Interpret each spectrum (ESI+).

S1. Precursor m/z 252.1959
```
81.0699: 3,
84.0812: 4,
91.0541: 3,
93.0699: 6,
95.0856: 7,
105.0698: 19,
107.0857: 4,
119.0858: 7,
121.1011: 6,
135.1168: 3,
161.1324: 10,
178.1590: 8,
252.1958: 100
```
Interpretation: Fragment formulas: 178.1590 C12H20N+, 161.1324 C12H17+, 119.0858 C9H11+, 105.0698 C8H9+, 95.0856 C7H11+, 93.0699 C7H9+. The ion is C15H26NO2+. (p = 1.00). tR 5.4 min.

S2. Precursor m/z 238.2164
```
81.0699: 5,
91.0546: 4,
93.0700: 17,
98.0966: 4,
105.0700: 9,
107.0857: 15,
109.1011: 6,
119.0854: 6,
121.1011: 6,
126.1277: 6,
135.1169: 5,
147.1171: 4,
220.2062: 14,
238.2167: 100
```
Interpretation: Fragments: 107.0857 C8H11+, 93.0700 C7H9+. The ion is C15H28NO+. (p = 1.00). tR 5.5 min.

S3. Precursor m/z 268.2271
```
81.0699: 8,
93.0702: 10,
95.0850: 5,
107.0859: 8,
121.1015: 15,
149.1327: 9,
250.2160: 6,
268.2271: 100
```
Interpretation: Fragments: 149.1327 C11H17+, 107.0859 C8H11+, 93.0702 C7H9+, 81.0699 C6H9+. The ion is C16H30NO2+. Class: Prenol lipids. (p = 1.00). tR 6.1 min.

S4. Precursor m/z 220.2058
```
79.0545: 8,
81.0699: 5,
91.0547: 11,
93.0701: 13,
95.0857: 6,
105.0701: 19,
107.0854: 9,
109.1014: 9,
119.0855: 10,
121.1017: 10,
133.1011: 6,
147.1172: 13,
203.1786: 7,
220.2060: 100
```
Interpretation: The ion is C15H26N+. (p = 1.00). tR 6.2 min.

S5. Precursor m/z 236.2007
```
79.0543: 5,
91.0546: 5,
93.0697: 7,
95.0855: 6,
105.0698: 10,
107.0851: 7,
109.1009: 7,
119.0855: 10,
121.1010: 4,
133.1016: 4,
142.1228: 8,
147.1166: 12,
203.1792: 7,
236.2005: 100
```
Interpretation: Peaks explained: 147.1166 C11H15+, 119.0855 C9H11+, 105.0698 C8H9+. Likely formula C15H25NO ([M+H]+, ion C15H26NO+). Class: Prenol lipids. (p = 0.75). tR 6.5 min.
Possible structures for C15H25NO [M+H]+ (probability): CC1C(=NO)CC2(C)CCCC(C)(C)C23CC13: 5%; CC1(C)C2CCC3(C2)C1CC(=NO)CC3(C)C: 5%; CC1=CC2C(C(C)C)CCC(C)C2(N=O)CC1: 4%; CC1=CC2(CC1)C(C)CCC(C(C)C)C2N=O (in silico): 3%; not listed: 83%

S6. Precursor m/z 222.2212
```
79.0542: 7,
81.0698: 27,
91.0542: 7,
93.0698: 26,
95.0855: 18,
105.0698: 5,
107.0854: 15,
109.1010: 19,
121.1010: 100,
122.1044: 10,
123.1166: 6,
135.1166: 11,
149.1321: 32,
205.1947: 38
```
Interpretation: Fragments: 205.1947 C15H25+, 149.1321 C11H17+, 81.0698 C6H9+. The ion is C15H28N+. (p = 1.00). tR 6.5 min.

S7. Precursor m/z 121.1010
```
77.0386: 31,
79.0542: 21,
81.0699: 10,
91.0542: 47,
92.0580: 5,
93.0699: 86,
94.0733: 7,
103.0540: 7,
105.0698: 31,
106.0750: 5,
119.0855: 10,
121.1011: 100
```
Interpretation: Peaks explained: 105.0698 C8H9+, 93.0699 C7H9+, 91.0542 C7H7+, 81.0699 C6H9+, 79.0542 C6H7+, 77.0386 C6H5+. The ion is C9H13+. (p = 1.00). tR 6.5 min.

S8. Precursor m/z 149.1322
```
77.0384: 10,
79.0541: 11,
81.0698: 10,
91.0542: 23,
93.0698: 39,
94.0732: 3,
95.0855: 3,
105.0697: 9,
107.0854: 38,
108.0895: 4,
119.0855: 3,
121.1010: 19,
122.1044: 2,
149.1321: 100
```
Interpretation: Assigned ions: 107.0854 C8H11+, 93.0698 C7H9+, 91.0542 C7H7+, 81.0698 C6H9+, 79.0541 C6H7+, 77.0384 C6H5+. The ion is C11H17+. (p = 1.00). tR 6.5 min.

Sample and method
Sample origin: Dictyonella (sponge)
Run details: setting: Solomon Islands; method: C18 reversed phase, positive ESI, Bruker ImpactII Qq-TOF; material: frozen sponge tissue; extract: dichloromethane-methanol (1:1)
Dataset: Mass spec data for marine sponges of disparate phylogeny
Keywords: Marine sponge, Natural products
